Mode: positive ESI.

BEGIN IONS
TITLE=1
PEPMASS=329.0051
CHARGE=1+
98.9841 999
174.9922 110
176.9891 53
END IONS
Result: No annotation. Retention time: 331 s.

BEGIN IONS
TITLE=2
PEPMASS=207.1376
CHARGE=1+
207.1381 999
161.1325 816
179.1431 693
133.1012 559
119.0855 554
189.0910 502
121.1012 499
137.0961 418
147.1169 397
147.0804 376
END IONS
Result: Composition C13H19O2+; not identified further. Estimated probability 1.00. Retention time: 332 s.
Peaks: 119.0855: C9H11+ (loss of C4H8O2); 133.1012: C10H13+ (loss of C3H6O2); 137.0961: C9H13O+ (loss of C4H6O); 147.0804: C10H11O+ (loss of C3H8O); 147.1169: C11H15+ (loss of C2H4O2); 161.1325: C12H17+ (loss of CH2O2); 179.1431: C12H19O+ (loss of CO); 207.1381: precursor

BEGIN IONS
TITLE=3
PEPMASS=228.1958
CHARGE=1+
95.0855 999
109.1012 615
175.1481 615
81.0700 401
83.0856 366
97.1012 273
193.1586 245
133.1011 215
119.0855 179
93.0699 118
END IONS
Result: Composition C13H26NO2+; not identified further. Likely class: Fatty Acyls. Estimated probability 1.00. Retention time: 333 s.
Peaks: 81.0700: C6H9+; 83.0856: C6H11+; 93.0699: C7H9+; 95.0855: C7H11+; 97.1012: C7H13+; 109.1012: C8H13+; 119.0855: C9H11+; 133.1011: C10H13+ (loss of C3H13NO2); 175.1481: C13H19+ (loss of 2 H2O + NH3); 193.1586: C13H21O+ (loss of H2O + NH3)

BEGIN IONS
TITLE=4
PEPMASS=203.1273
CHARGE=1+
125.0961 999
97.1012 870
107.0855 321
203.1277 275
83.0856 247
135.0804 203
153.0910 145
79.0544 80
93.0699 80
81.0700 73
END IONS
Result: Composition C10H19O4+; not identified further. Possibly formed in the source. Estimated probability 1.00. Retention time: 333 s.
Peaks: 79.0544: C6H7+; 81.0700: C6H9+; 83.0856: C6H11+; 93.0699: C7H9+; 97.1012: C7H13+; 107.0855: C8H11+ (loss of C2H8O4); 125.0961: C8H13O+ (loss of C2H6O3); 135.0804: C9H11O+ (loss of CH8O3); 153.0910: C9H13O2+ (loss of CH6O2); 203.1277: precursor

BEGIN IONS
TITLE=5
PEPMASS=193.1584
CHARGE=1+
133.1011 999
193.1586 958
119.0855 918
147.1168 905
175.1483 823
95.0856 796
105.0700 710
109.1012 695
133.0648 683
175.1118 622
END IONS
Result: Composition C13H21O+; not identified further. Possibly formed in the source. Estimated probability 1.00. Possibly an in-source product of scan 3. Retention time: 334 s.
Peaks: 95.0856: C7H11+ (loss of C6H10O); 105.0700: C8H9+ (loss of C5H12O); 109.1012: C8H13+ (loss of C5H8O); 119.0855: C9H11+ (loss of C4H10O); 133.1011: C10H13+ (loss of C3H8O); 147.1168: C11H15+ (loss of C2H6O); 175.1483: C13H19+ (loss of H2O); 193.1586: precursor

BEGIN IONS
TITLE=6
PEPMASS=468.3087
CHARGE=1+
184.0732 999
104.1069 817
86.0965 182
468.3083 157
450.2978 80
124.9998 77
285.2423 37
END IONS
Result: Lipid: LPC 14:0 (C22H46NO7P, [M+H]+). Retention time: 336 s.
Peaks: 86.0965: C5H12N+; 104.1069: C5H14NO+; 124.9998: C2H6O4P+; 184.0732: C5H15NO4P+; 450.2978: C22H45NO6P+ (loss of H2O); 468.3083: precursor

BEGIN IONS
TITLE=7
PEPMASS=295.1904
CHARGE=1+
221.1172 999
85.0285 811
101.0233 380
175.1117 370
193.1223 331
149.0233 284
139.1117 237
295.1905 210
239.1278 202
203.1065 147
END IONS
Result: C17H27O4+; most likely C17H26O4 as [M+H]+. No structure assigned. Estimated probability 0.86. Retention time: 336 s.
Peaks: 85.0285: C4H5O2+; 101.0233: C4H5O3+; 139.1117: C9H15O+; 149.0233: C8H5O3+; 175.1117: C12H15O+; 193.1223: C12H17O2+; 221.1172: C13H17O3+ (loss of C4H10O); 239.1278: C13H19O4+ (loss of C4H8); 295.1905: precursor

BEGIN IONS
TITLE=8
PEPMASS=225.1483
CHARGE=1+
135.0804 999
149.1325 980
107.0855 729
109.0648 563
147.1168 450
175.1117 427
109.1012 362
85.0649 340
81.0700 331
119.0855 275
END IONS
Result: C13H21O3+; most likely C13H20O3 as [M+H]+. No structure assigned. Estimated probability 0.78. Retention time: 336 s.
Peaks: 81.0700: C6H9+; 85.0649: C5H9O+; 107.0855: C8H11+; 109.0648: C7H9O+; 109.1012: C8H13+; 119.0855: C9H11+; 135.0804: C9H11O+ (loss of C4H10O2); 147.1168: C11H15+ (loss of C2H6O3); 149.1325: C11H17+ (loss of C2H4O3); 175.1117: C12H15O+ (loss of CH6O2)

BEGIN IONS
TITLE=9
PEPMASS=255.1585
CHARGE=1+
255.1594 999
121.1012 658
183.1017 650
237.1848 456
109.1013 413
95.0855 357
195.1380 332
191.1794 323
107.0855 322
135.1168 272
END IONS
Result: Composition C14H23O4+; not identified further. This ion alone may not settle the call. Estimated probability 0.98. Retention time: 337 s.
Peaks: 95.0855: C7H11+; 107.0855: C8H11+; 109.1013: C8H13+; 135.1168: C10H15+; 183.1017: C10H15O3+ (loss of C4H8O); 195.1380: C12H19O2+ (loss of C2H4O2); 255.1594: precursor

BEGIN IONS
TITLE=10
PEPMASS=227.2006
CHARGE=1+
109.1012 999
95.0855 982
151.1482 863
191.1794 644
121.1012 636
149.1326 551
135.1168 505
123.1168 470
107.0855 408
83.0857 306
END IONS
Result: Composition C14H27O2+; not identified further. Estimated probability 1.00. Retention time: 342 s.
Peaks: 83.0857: C6H11+; 95.0855: C7H11+; 107.0855: C8H11+; 109.1012: C8H13+; 123.1168: C9H15+; 149.1326: C11H17+ (loss of C3H10O2); 151.1482: C11H19+ (loss of C3H8O2); 191.1794: C14H23+ (loss of 2 H2O)

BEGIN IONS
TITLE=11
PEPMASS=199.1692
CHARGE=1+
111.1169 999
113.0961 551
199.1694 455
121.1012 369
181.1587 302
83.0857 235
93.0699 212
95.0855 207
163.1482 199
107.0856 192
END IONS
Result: Composition C12H23O2+; not identified further. Estimated probability 1.00. Retention time: 343 s.
Peaks: 83.0857: C6H11+; 93.0699: C7H9+; 95.0855: C7H11+; 107.0856: C8H11+ (loss of C4H12O2); 111.1169: C8H15+ (loss of C4H8O2); 113.0961: C7H13O+ (loss of C5H10O); 163.1482: C12H19+ (loss of 2 H2O); 181.1587: C12H21O+ (loss of H2O); 199.1694: precursor

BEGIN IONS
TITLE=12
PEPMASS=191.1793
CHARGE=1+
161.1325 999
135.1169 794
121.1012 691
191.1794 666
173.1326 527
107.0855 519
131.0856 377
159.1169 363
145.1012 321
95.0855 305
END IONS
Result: Composition C14H23+; not identified further. Estimated probability 1.00. Retention time: 343 s.
Peaks: 95.0855: C7H11+ (loss of C7H12); 107.0855: C8H11+ (loss of C6H12); 135.1169: C10H15+ (loss of C4H8); 161.1325: C12H17+ (loss of C2H6); 191.1794: precursor

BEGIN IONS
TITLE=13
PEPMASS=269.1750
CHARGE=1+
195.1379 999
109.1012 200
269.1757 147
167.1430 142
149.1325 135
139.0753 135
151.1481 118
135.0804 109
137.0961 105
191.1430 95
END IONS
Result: C15H25O4+; most likely C15H24O4 as [M+H]+. No structure assigned. Estimated probability 0.91. Retention time: 343 s.
Peaks: 109.1012: C8H13+; 135.0804: C9H11O+; 137.0961: C9H13O+; 139.0753: C8H11O2+; 149.1325: C11H17+; 151.1481: C11H19+; 167.1430: C11H19O+; 191.1430: C13H19O+ (loss of C2H6O3); 195.1379: C12H19O2+ (loss of C3H6O2); 269.1757: precursor

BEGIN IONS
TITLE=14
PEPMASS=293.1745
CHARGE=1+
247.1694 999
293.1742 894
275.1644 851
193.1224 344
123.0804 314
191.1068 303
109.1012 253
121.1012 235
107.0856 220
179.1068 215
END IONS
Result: Composition C17H25O4+; not identified further. Estimated probability 1.00. Retention time: 344 s.
Peaks: 107.0856: C8H11+; 109.1012: C8H13+; 179.1068: C11H15O2+; 191.1068: C12H15O2+; 193.1224: C12H17O2+; 247.1694: C16H23O2+ (loss of CH2O2); 275.1644: C17H23O3+ (loss of H2O); 293.1742: precursor

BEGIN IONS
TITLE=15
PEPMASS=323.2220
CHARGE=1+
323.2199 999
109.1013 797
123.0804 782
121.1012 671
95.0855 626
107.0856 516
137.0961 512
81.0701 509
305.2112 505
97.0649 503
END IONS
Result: Composition C19H31O4+; not identified further. Estimated probability 0.99. Retention time: 344 s.
Peaks: 81.0701: C6H9+; 95.0855: C7H11+; 97.0649: C6H9O+; 107.0856: C8H11+; 109.1013: C8H13+; 137.0961: C9H13O+; 305.2112: C19H29O3+ (loss of H2O); 323.2199: precursor

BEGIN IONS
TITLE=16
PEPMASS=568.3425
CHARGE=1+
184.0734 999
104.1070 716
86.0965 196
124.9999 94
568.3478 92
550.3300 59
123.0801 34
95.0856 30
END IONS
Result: LPC 22:6, C30H50NO7P, [M+H]+; lysophosphatidylcholine by its class-specific fragments. Retention time: 345 s.
Peaks: 86.0965: C5H12N+; 104.1070: C5H14NO+; 124.9999: C2H6O4P+; 184.0734: C5H15NO4P+; 550.3300: C30H49NO6P+ (loss of H2O)

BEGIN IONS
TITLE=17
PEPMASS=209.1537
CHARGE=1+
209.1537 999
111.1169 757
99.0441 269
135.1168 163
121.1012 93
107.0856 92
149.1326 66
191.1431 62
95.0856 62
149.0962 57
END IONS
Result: Composition C13H21O2+; not identified further. Estimated probability 1.00. Retention time: 346 s.
Peaks: 95.0856: C7H11+; 99.0441: C5H7O2+; 107.0856: C8H11+; 111.1169: C8H15+ (loss of C5H6O2); 135.1168: C10H15+ (loss of C3H6O2); 149.0962: C10H13O+ (loss of C3H8O); 149.1326: C11H17+ (loss of C2H4O2); 191.1431: C13H19O+ (loss of H2O); 209.1537: precursor

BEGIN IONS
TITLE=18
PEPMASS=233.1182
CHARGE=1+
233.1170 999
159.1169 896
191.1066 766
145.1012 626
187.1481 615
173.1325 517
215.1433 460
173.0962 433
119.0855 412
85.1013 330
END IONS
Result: Composition C14H17O3+; not identified further. Estimated probability 1.00. Retention time: 346 s.
Peaks: 85.1013: C6H13+; 119.0855: C9H11+; 145.1012: C11H13+ (loss of C3H4O3); 159.1169: C12H15+ (loss of C2H2O3); 173.0962: C12H13O+ (loss of C2H4O2); 191.1066: C12H15O2+ (loss of C2H2O); 233.1170: precursor

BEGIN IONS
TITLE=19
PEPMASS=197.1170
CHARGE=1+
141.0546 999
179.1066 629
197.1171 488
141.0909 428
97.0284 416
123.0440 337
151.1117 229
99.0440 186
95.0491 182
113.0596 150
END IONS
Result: Composition C11H17O3+; not identified further. Estimated probability 1.00. Retention time: 347 s.
Peaks: 95.0491: C6H7O+; 97.0284: C5H5O2+; 99.0440: C5H7O2+ (loss of C6H10O); 113.0596: C6H9O2+ (loss of C5H8O); 123.0440: C7H7O2+ (loss of C4H10O); 141.0546: C7H9O3+ (loss of C4H8); 141.0909: C8H13O2+ (loss of C3H4O); 151.1117: C10H15O+ (loss of CH2O2); 179.1066: C11H15O2+ (loss of H2O); 197.1171: precursor

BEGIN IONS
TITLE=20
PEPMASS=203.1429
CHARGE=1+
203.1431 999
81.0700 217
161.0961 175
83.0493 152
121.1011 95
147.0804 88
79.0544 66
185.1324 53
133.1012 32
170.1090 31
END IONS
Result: Composition C14H19O+; not identified further. Estimated probability 1.00. Retention time: 347 s.
Peaks: 79.0544: C6H7+; 81.0700: C6H9+; 83.0493: C5H7O+; 133.1012: C10H13+ (loss of C4H6O); 147.0804: C10H11O+ (loss of C4H8); 161.0961: C11H13O+ (loss of C3H6); 170.1090: C13H14+•; 185.1324: C14H17+ (loss of H2O); 203.1431: precursor

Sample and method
Source given for the study: environmental samples
Acquired on: Q Exactive
Study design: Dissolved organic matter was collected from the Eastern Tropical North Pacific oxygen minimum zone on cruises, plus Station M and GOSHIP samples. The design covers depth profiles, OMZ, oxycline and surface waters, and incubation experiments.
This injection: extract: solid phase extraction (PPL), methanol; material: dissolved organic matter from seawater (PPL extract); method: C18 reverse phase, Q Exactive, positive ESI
Data set: Lab ETNP 2017 and 2018
